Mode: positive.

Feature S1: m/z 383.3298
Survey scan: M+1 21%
m/z 81.0702 intensiteit 5 "C6H9+", m/z 85.1013 intensiteit 2 "C6H13+", m/z 95.0861 intensiteit 4 "C7H11+", m/z 95.0918 intensiteit 1, m/z 97.1016 intensiteit 1 "C7H13+", m/z 99.0810 intensiteit 1 "C6H11O+", m/z 109.1013 intensiteit 3 "C8H13+", m/z 123.1168 intensiteit 1 "C9H15+", m/z 127.1115 intensiteit 2 "C8H15O+", m/z 157.1004 intensiteit 1 "C12H13+", m/z 183.1758 intensiteit 1, m/z 228.9574 intensiteit 1, m/z 247.2420 intensiteit 1 "C18H31+", m/z 321.3388 intensiteit 1, m/z 327.0767 intensiteit 1, m/z 360.0260 intensiteit 1, m/z 365.3188 intensiteit 1, m/z 383.3300 intensiteit 100 "C27H43O+ precursor"
Identity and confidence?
The ion is C27H43O+. Class: Steroids and steroid derivatives. Estimated probability 1.00. Observed at 7.6 min. Collision energy 25.

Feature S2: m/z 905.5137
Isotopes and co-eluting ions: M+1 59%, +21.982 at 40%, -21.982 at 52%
m/z 81.0701 intensiteit 1, m/z 95.0853 intensiteit 2, m/z 203.0527 intensiteit 1, m/z 214.1593 intensiteit 2, m/z 265.0083 intensiteit 3, m/z 283.0183 intensiteit 100 "C6H13NaO9P+", m/z 324.0439 intensiteit 1, m/z 337.2736 intensiteit 2, m/z 339.2882 intensiteit 4, m/z 441.2363 intensiteit 1, m/z 623.5030 intensiteit 8, m/z 645.4841 intensiteit 28, m/z 663.4955 intensiteit 3, m/z 905.5115 intensiteit 25 "C47H79NaO13P+ precursor"
What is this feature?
[M+Na]+ of PI 38:6, C47H79O13P. Estimated probability 0.98. Observed at 7.5 min. Collision energy 25.

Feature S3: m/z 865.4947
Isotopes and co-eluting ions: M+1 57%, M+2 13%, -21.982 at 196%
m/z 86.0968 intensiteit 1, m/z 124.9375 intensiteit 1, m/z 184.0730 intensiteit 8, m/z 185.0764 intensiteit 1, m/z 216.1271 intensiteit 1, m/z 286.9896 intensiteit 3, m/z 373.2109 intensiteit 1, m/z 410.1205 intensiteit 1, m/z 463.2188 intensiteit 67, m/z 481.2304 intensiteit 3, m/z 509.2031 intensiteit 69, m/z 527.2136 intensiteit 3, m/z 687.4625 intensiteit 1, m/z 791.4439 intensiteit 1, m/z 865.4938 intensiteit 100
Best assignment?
Not annotated. Observed at 7.7 min. Collision energy 25.

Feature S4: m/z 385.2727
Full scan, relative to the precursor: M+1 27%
m/z 79.0547 intensiteit 26 "C6H7+", m/z 81.0703 intensiteit 25 "C6H9+", m/z 91.0546 intensiteit 28 "C7H7+", m/z 93.0702 intensiteit 34 "C7H9+", m/z 95.0858 intensiteit 23 "C7H11+", m/z 105.0700 intensiteit 21 "C8H9+", m/z 107.0857 intensiteit 17 "C8H11+", m/z 109.1012 intensiteit 8 "C8H13+", m/z 117.0700 intensiteit 13 "C9H9+", m/z 119.0855 intensiteit 20 "C9H11+", m/z 121.1014 intensiteit 13 "C9H13+", m/z 131.0854 intensiteit 21 "C10H11+", m/z 133.1011 intensiteit 16 "C10H13+", m/z 145.1010 intensiteit 14 "C11H13+", m/z 147.1166 intensiteit 9 "C11H15+", m/z 157.1010 intensiteit 7 "C12H13+", m/z 159.1165 intensiteit 11 "C12H15+", m/z 385.2728 intensiteit 100 "C25H37O3+ precursor"
What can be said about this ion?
The ion is C25H37O3+. Estimated probability 1.00. Observed at 7.7 min. Collision energy 25.

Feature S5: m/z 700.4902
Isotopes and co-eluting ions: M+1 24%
m/z 86.0968 intensiteit 3, m/z 124.9999 intensiteit 2, m/z 184.0729 intensiteit 100 "C5H15NO4P+", m/z 264.2674 intensiteit 3, m/z 314.0844 intensiteit 1, m/z 700.4878 intensiteit 7 "C38H71NO8P+ precursor"
Best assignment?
PC 30:3, C38H70NO8P, [M+H]+; phosphatidylcholine by its class-specific fragments. Observed at 7.5 min. Collision energy 25.

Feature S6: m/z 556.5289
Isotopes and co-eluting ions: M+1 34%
m/z 256.2629 intensiteit 19 "C16H34NO+", m/z 283.2626 intensiteit 2 "C18H35O2+", m/z 538.5182 intensiteit 2 "C34H68NO3+ (H2O lost)", m/z 556.5286 intensiteit 100 "C34H70NO4+ precursor"
Which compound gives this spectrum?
The ion is C34H70NO4+. Estimated probability 0.97. Observed at 7.5 min. Collision energy 25.

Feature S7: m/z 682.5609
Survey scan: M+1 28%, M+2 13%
m/z 95.0857 intensiteit 1, m/z 252.2680 intensiteit 8 "C17H34N+", m/z 256.2619 intensiteit 2, m/z 264.2680 intensiteit 100 "C18H34N+", m/z 266.2833 intensiteit 1, m/z 282.2784 intensiteit 8, m/z 383.3157 intensiteit 2, m/z 444.3304 intensiteit 2, m/z 490.4964 intensiteit 2, m/z 502.4976 intensiteit 9 "C34H64NO+", m/z 504.5153 intensiteit 4 "C34H66NO+", m/z 520.5095 intensiteit 6 "C34H66NO2+", m/z 558.4702 intensiteit 1, m/z 682.5646 intensiteit 16 "C40H76NO7+ precursor"
Identity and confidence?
C40H76NO7+; most likely C40H77NO8 as [M+H-H2O]+. No structure assigned. Class: Sphingolipids. Estimated probability 0.99. Observed at 7.7 min. Collision energy 25.

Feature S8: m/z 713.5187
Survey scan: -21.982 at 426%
m/z 86.0968 intensiteit 16 "C5H12N+", m/z 101.9805 intensiteit 1, m/z 109.9741 intensiteit 1, m/z 146.9815 intensiteit 7 "C2H5NaO4P+", m/z 184.0727 intensiteit 15, m/z 185.0760 intensiteit 3, m/z 440.3802 intensiteit 2, m/z 467.4018 intensiteit 1, m/z 468.4136 intensiteit 3, m/z 495.4397 intensiteit 2, m/z 496.4416 intensiteit 3, m/z 508.4620 intensiteit 2, m/z 530.4534 intensiteit 100 "C32H61NNaO3+", m/z 590.8275 intensiteit 1, m/z 612.3821 intensiteit 2, m/z 654.4451 intensiteit 100, m/z 699.1515 intensiteit 1, m/z 713.5179 intensiteit 42 "C37H75N2NaO7P+ precursor"
What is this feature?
C37H75N2NaO7P+; most likely C37H75N2O7P as [M+Na]+. No structure assigned. Class: Sphingolipids. Estimated probability 0.93. Observed at 7.4 min. Collision energy 25.

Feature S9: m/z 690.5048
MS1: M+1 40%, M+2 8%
m/z 86.0969 intensiteit 3, m/z 124.9994 intensiteit 1, m/z 184.0729 intensiteit 100 "C5H15NO4P+", m/z 690.5065 intensiteit 5 "C37H73NO8P+ precursor"
Annotation?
The ion is C37H73NO8P+. Class: Glycerophospholipids. Estimated probability 0.99. Observed at 7.5 min. Collision energy 25.

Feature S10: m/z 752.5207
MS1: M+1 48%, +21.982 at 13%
m/z 86.0968 intensiteit 3, m/z 124.9998 intensiteit 1, m/z 184.0729 intensiteit 100 "C5H15NO4P+", m/z 752.5216 intensiteit 5 "C42H75NO8P+ precursor"
Which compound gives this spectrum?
[M+H]+ of PC 34:5, C42H74NO8P. Estimated probability 0.99. Observed at 7.3 min. Collision energy 25.

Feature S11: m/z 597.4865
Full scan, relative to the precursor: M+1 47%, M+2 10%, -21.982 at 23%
m/z 79.0545 intensiteit 13 "C6H7+", m/z 81.0703 intensiteit 23 "C6H9+", m/z 83.0859 intensiteit 15 "C6H11+", m/z 85.1015 intensiteit 15 "C6H13+", m/z 91.0545 intensiteit 17 "C7H7+", m/z 93.0702 intensiteit 20 "C7H9+", m/z 95.0858 intensiteit 36 "C7H11+", m/z 97.1016 intensiteit 10 "C7H13+", m/z 105.0701 intensiteit 12 "C8H9+", m/z 109.1015 intensiteit 18 "C8H13+", m/z 117.0701 intensiteit 12 "C9H9+", m/z 119.0855 intensiteit 13 "C9H11+", m/z 121.1011 intensiteit 10 "C9H13+", m/z 131.0850 intensiteit 17 "C10H11+", m/z 201.1639 intensiteit 11 "C15H21+", m/z 214.2087 intensiteit 10, m/z 313.2730 intensiteit 100 "C19H37O3+", m/z 597.4863 intensiteit 87 "C39H65O4+ precursor"
Annotation?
The ion is C39H65O4+. Estimated probability 0.93. Observed at 7.4 min. Collision energy 25.

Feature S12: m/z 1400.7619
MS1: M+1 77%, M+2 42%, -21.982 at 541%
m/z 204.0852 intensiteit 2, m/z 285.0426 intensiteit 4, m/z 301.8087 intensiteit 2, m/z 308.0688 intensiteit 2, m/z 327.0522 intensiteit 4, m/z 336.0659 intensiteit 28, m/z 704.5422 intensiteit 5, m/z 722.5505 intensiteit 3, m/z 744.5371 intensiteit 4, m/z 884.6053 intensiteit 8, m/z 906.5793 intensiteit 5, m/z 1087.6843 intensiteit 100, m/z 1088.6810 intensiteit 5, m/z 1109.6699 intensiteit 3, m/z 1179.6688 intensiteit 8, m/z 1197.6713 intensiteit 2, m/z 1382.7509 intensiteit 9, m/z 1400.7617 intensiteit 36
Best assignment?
Unknown. Observed at 7.6 min. Collision energy 25.

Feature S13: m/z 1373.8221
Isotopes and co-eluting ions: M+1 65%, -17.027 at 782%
m/z 126.0547 intensiteit 13 "C6H8NO2+", m/z 138.0545 intensiteit 8 "C7H8NO2+", m/z 144.0650 intensiteit 8 "C6H10NO3+", m/z 168.0651 intensiteit 5 "C8H10NO3+", m/z 186.0757 intensiteit 28 "C8H12NO4+", m/z 204.0863 intensiteit 100 "C8H14NO5+", m/z 205.0898 intensiteit 4, m/z 264.2683 intensiteit 27 "C18H34N+", m/z 265.2707 intensiteit 4, m/z 274.0918 intensiteit 11 "C11H16NO7+", m/z 290.0867 intensiteit 4, m/z 292.1021 intensiteit 5 "C11H18NO8+", m/z 301.8091 intensiteit 4, m/z 366.1387 intensiteit 13, m/z 502.4966 intensiteit 5, m/z 520.5076 intensiteit 21, m/z 521.5096 intensiteit 5, m/z 682.5573 intensiteit 7
What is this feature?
C65H121N4O26+; most likely C65H117N3O26 as [M+NH4]+. No structure assigned. Estimated probability 0.97. Observed at 7.6 min. Collision energy 25.
Chance of each structure for C65H117N3O26 [M+NH4]+: GM2 d18:1/16:0, CCCCCCCCCCCCCC=CC(O)C(COC1OC(CO)C(OC2OC(CO)C(OC3OC(CO)C(O)C(O)C3NC(C)=O)C(OC3(C(=O)O)CC(O)C(NC(C)=O)C(C(O)C(O)CO)O3)C2O)C(O)C1O)NC(=O)CCCCCCCCCCCCCCC (44%) | GM2 d20:1/14:0, CCCCCCCCCCCCCCCC=CC(O)C(COC1OC(CO)C(OC2OC(CO)C(OC3OC(CO)C(O)C(O)C3NC(C)=O)C(OC3(C(=O)O)CC(O)C(NC(C)=O)C(C(O)C(O)CO)O3)C2O)C(O)C1O)NC(=O)CCCCCCCCCCCCC (6%) | something else (50%)

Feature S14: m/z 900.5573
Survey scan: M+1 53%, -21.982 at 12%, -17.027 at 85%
m/z 95.0860 intensiteit 9 "C7H11+", m/z 97.1023 intensiteit 5 "C7H13+", m/z 133.1008 intensiteit 5 "C10H13+", m/z 305.9774 intensiteit 7, m/z 337.2712 intensiteit 7, m/z 339.2894 intensiteit 38 "C21H39O3+", m/z 623.5018 intensiteit 100 "C34H72O7P+"
Annotation?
Lipid: PI 38:6 (C47H79O13P, [M+NH4]+). Only the total of carbons and double bonds is known. Observed at 7.5 min. Collision energy 25.

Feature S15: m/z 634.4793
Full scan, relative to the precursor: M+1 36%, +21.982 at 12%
m/z 86.0967 intensiteit 5 "C5H12N+", m/z 104.1071 intensiteit 76 "C5H14NO+", m/z 124.9997 intensiteit 1, m/z 184.0729 intensiteit 100 "C5H15NO4P+", m/z 258.1094 intensiteit 2, m/z 451.4154 intensiteit 2, m/z 616.4689 intensiteit 16 "C34H67NO6P+ (H2O lost)", m/z 634.4788 intensiteit 55 "C34H69NO7P+ precursor"
Best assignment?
C34H69NO7P+; most likely C34H68NO7P as [M+H]+. No structure assigned. Class: Glycerophospholipids. Estimated probability 1.00. Observed at 7.6 min. Collision energy 25.

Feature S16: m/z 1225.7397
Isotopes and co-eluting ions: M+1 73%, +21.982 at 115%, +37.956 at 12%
m/z 84.0447 intensiteit 5 "C4H6NO+", m/z 126.0552 intensiteit 14 "C6H8NO2+", m/z 138.0548 intensiteit 5 "C7H8NO2+", m/z 168.0657 intensiteit 5 "C8H10NO3+", m/z 186.0761 intensiteit 12 "C8H12NO4+", m/z 198.0229 intensiteit 4, m/z 204.0861 intensiteit 52 "C8H14NO5+", m/z 215.2116 intensiteit 7 "C12H27N2O+", m/z 250.2537 intensiteit 6 "C17H32N+", m/z 262.2523 intensiteit 100 "C18H32N+", m/z 280.2629 intensiteit 11 "C18H34NO+", m/z 467.9730 intensiteit 4, m/z 488.4807 intensiteit 6, m/z 500.4818 intensiteit 21 "C34H62NO+", m/z 518.4924 intensiteit 78 "C34H64NO2+", m/z 680.5336 intensiteit 6, m/z 842.5948 intensiteit 9, m/z 1004.6412 intensiteit 11 "C51H92N2O17+•"
Identity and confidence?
C60H109N2O23+; most likely C60H108N2O23 as [M+H]+. No structure assigned. Estimated probability 0.90. Observed at 7.4 min. Collision energy 25.

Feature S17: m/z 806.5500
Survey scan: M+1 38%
m/z 86.0969 intensiteit 4 "C5H12N+", m/z 104.1071 intensiteit 1, m/z 124.9998 intensiteit 2, m/z 184.0729 intensiteit 100 "C5H15NO4P+", m/z 185.0759 intensiteit 2, m/z 222.0884 intensiteit 3, m/z 301.8059 intensiteit 1, m/z 354.1289 intensiteit 1, m/z 623.5016 intensiteit 2, m/z 747.5007 intensiteit 1
Annotation?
The ion is C42H81NO11P+. Class: Glycerophospholipids. Estimated probability 0.96. Observed at 7.7 min. Collision energy 25.

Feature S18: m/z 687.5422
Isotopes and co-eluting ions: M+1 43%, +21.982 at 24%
m/z 86.0967 intensiteit 3, m/z 124.9995 intensiteit 1, m/z 184.0729 intensiteit 100 "C5H15NO4P+"
Identity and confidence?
C38H76N2O6P+; most likely C38H75N2O6P as [M+H]+. No structure assigned. Class: Sphingolipids. Estimated probability 0.99. Observed at 7.4 min. Collision energy 25.

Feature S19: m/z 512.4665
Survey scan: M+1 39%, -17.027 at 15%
m/z 83.0857 intensiteit 1, m/z 85.0288 intensiteit 43 "C4H5O2+", m/z 85.1014 intensiteit 1, m/z 89.0600 intensiteit 1, m/z 95.0858 intensiteit 1, m/z 109.1010 intensiteit 1, m/z 133.0854 intensiteit 1, m/z 144.1013 intensiteit 2, m/z 212.2361 intensiteit 2, m/z 256.2614 intensiteit 2, m/z 283.2621 intensiteit 2, m/z 351.3598 intensiteit 1, m/z 453.3935 intensiteit 6 "C28H53O4+ (C3H9N lost)", m/z 512.4645 intensiteit 100 "C31H62NO4+ precursor"
What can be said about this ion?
Lipid: CAR 24:0 (C31H61NO4, [M+H]+). Observed at 7.5 min. Collision energy 25.

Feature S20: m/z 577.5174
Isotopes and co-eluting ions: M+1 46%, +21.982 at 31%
m/z 81.0702 intensiteit 14 "C6H9+", m/z 83.0860 intensiteit 15 "C6H11+", m/z 85.1013 intensiteit 10 "C6H13+", m/z 93.0697 intensiteit 3 "C7H9+", m/z 95.0858 intensiteit 20 "C7H11+", m/z 97.1013 intensiteit 11 "C7H13+", m/z 109.1012 intensiteit 14 "C8H13+", m/z 111.1168 intensiteit 4 "C8H15+", m/z 121.1011 intensiteit 8 "C9H13+", m/z 123.1164 intensiteit 5 "C9H15+", m/z 135.1164 intensiteit 5 "C10H15+", m/z 184.0728 intensiteit 3 "C9H12O4+•", m/z 214.0859 intensiteit 6, m/z 239.0954 intensiteit 4, m/z 239.2360 intensiteit 7, m/z 265.2527 intensiteit 7 "C18H33O+", m/z 355.0667 intensiteit 3, m/z 577.5186 intensiteit 100 "C37H69O4+ precursor"
Which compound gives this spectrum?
The ion is C37H69O4+. Class: Glycerolipids. Estimated probability 1.00. Observed at 7.3 min. Collision energy 25.

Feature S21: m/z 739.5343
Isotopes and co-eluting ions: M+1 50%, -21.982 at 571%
m/z 86.0968 intensiteit 15 "C5H12N+", m/z 146.9816 intensiteit 4 "C2H5NaO4P+", m/z 184.0728 intensiteit 7, m/z 287.2339 intensiteit 2, m/z 336.0656 intensiteit 1, m/z 409.1721 intensiteit 1, m/z 516.4814 intensiteit 1, m/z 522.4598 intensiteit 2, m/z 556.4691 intensiteit 100 "C34H63NNaO3+", m/z 557.4700 intensiteit 1, m/z 571.3021 intensiteit 1, m/z 680.4612 intensiteit 90 "C36H68NNaO7P+ (C3H9N lost)", m/z 716.8466 intensiteit 3, m/z 739.5356 intensiteit 47 "C39H77N2NaO7P+ precursor"
Which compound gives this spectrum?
C39H77N2NaO7P+; most likely C39H77N2O7P as [M+Na]+. No structure assigned. Class: Sphingolipids. Estimated probability 0.94. Observed at 7.6 min. Collision energy 25.

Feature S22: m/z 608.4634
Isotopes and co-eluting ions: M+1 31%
m/z 86.0967 intensiteit 6 "C5H12N+", m/z 104.1072 intensiteit 77 "C5H14NO+", m/z 124.9998 intensiteit 1, m/z 184.0729 intensiteit 100 "C5H15NO4P+", m/z 258.1096 intensiteit 2, m/z 425.3978 intensiteit 2, m/z 496.2661 intensiteit 2, m/z 590.4530 intensiteit 16 "C32H65NO6P+ (H2O lost)", m/z 608.4637 intensiteit 54 "C32H67NO7P+ precursor"
Which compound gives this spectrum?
lysophosphatidylcholine; LPC 24:0; C32H66NO7P; [M+H]+. The spectrum gives chain length, not branching or attachment site. Observed at 7.6 min. Collision energy 25.

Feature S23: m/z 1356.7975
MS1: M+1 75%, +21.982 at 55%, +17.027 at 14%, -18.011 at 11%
m/z 126.0548 intensiteit 14 "C6H8NO2+", m/z 138.0547 intensiteit 9 "C7H8NO2+", m/z 144.0653 intensiteit 11 "C6H10NO3+", m/z 168.0652 intensiteit 6 "C8H10NO3+", m/z 186.0757 intensiteit 36 "C8H12NO4+", m/z 204.0862 intensiteit 100 "C8H14NO5+", m/z 252.2683 intensiteit 3, m/z 264.2680 intensiteit 42 "C18H34N+", m/z 274.0915 intensiteit 17 "C11H16NO7+", m/z 282.2787 intensiteit 5 "C18H36NO+", m/z 292.1019 intensiteit 9, m/z 366.1387 intensiteit 11 "C14H24NO10+", m/z 502.4979 intensiteit 6 "C34H64NO+", m/z 504.5135 intensiteit 2, m/z 520.5078 intensiteit 26, m/z 682.5606 intensiteit 8, m/z 844.6122 intensiteit 3, m/z 1047.6908 intensiteit 4
Best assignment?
C65H118N3O26+; most likely C65H117N3O26 as [M+H]+. No structure assigned. Class: Sphingolipids. Estimated probability 0.98. Observed at 7.6 min. Collision energy 25.
Chance of each structure for C65H117N3O26 [M+H]+: GM2 d18:1/16:0, CCCCCCCCCCCCCC=CC(O)C(COC1OC(CO)C(OC2OC(CO)C(OC3OC(CO)C(O)C(O)C3NC(C)=O)C(OC3(C(=O)O)CC(O)C(NC(C)=O)C(C(O)C(O)CO)O3)C2O)C(O)C1O)NC(=O)CCCCCCCCCCCCCCC (48%) | CCCCCCCCCCCCCC=CC(O)C(COC1OC(CO)C(OC2OC(CO)C(OC3OC(COC4(C(=O)O)CC(O)C(NC(C)=O)C(C(O)C(O)CO)O4)C(O)C(O)C3NC(C)=O)C(O)C2O)C(O)C1O)NC(=O)CCCCCCCCCCCCCCC (5%) | something else (47%)

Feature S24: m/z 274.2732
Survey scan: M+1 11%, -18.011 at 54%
m/z 106.0863 intensiteit 1 "C4H12NO2+", m/z 167.0331 intensiteit 1, m/z 256.2634 intensiteit 1 "C16H34NO+ (H2O lost)", m/z 274.2733 intensiteit 100 "C16H36NO2+ precursor"
What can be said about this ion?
The ion is C16H36NO2+. Estimated probability 1.00. Observed at 7.6 min. Collision energy 25.
Chance of each structure: Palmitic acid, CCCCCCCCCCCCCCCC(=O)O as [M+NH4]+ (30%) | Lauryldiethanolamine, CCCCCCCCCCCCN(CCO)CCO as [M+H]+ (4%) | something else (66%)

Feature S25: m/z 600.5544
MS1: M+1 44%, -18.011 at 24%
m/z 81.0701 intensiteit 2 "C6H9+", m/z 83.0859 intensiteit 1 "C6H11+", m/z 89.0600 intensiteit 2, m/z 93.0703 intensiteit 1 "C7H9+", m/z 95.0858 intensiteit 2 "C7H11+", m/z 109.1011 intensiteit 1 "C8H13+", m/z 121.1006 intensiteit 1 "C9H13+", m/z 133.0860 intensiteit 2, m/z 270.2784 intensiteit 4 "C17H36NO+", m/z 283.2271 intensiteit 1 "C17H31O3+", m/z 283.2626 intensiteit 18 "C18H35O2+", m/z 339.2836 intensiteit 1, m/z 344.3152 intensiteit 19 "C20H42NO3+", m/z 344.3604 intensiteit 1, m/z 383.3167 intensiteit 1, m/z 411.3506 intensiteit 1, m/z 494.4930 intensiteit 6 "C32H64NO2+", m/z 600.5569 intensiteit 100 "C36H74NO5+ precursor"
What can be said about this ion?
Best ion formula, uncertain: C36H74NO5+. Estimated probability 0.53. Observed at 7.7 min. Collision energy 25.

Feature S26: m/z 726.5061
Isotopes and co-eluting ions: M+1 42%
m/z 86.0967 intensiteit 3, m/z 124.9997 intensiteit 2, m/z 184.0729 intensiteit 100 "C5H15NO4P+", m/z 185.0758 intensiteit 2, m/z 213.8964 intensiteit 1, m/z 726.5046 intensiteit 5 "C40H73NO8P+ precursor"
Best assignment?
PC 32:4, C40H72NO8P, [M+H]+; phosphatidylcholine by its class-specific fragments. Only the total of carbons and double bonds is known. Observed at 7.6 min. Collision energy 25.

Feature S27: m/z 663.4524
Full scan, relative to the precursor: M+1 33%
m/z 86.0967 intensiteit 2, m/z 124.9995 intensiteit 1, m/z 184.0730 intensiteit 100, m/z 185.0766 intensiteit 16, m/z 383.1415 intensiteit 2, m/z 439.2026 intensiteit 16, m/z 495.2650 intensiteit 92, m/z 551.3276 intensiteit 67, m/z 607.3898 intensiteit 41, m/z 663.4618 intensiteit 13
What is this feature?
Not annotated. Observed at 7.5 min. Collision energy 25.

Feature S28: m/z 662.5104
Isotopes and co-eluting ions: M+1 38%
m/z 86.0968 intensiteit 2, m/z 124.9997 intensiteit 1, m/z 184.0728 intensiteit 100 "C5H15NO4P+", m/z 495.2627 intensiteit 1, m/z 551.3325 intensiteit 1, m/z 662.5127 intensiteit 5 "C36H73NO7P+ precursor"
What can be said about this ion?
Lipid: PC O-28:1 (C36H72NO7P, [M+H]+). Observed at 7.6 min. Collision energy 25.

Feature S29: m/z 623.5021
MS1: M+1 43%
m/z 79.0546 intensiteit 18 "C6H7+", m/z 81.0703 intensiteit 32 "C6H9+", m/z 83.0859 intensiteit 15 "C6H11+", m/z 91.0546 intensiteit 21 "C7H7+", m/z 93.0701 intensiteit 23 "C7H9+", m/z 95.0858 intensiteit 41 "C7H11+", m/z 97.1015 intensiteit 14 "C7H13+", m/z 105.0701 intensiteit 12 "C8H9+", m/z 107.0856 intensiteit 15 "C8H11+", m/z 109.1013 intensiteit 21 "C8H13+", m/z 117.0698 intensiteit 12 "C9H9+", m/z 119.0854 intensiteit 19 "C9H11+", m/z 121.1012 intensiteit 20 "C9H13+", m/z 131.0854 intensiteit 18 "C10H11+", m/z 135.1166 intensiteit 18 "C10H15+", m/z 337.2723 intensiteit 13, m/z 339.2887 intensiteit 91 "C21H39O3+", m/z 623.5021 intensiteit 100 "C41H67O4+ precursor"
What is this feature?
The ion is C41H67O4+. Estimated probability 0.96. Observed at 7.5 min. Collision energy 25.

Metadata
Source: Homo sapiens
Acquired on: ABI Sciex 6600 TripleTOF
Genotype: circLARP2 knockout
Material: Cultured cells
Strain: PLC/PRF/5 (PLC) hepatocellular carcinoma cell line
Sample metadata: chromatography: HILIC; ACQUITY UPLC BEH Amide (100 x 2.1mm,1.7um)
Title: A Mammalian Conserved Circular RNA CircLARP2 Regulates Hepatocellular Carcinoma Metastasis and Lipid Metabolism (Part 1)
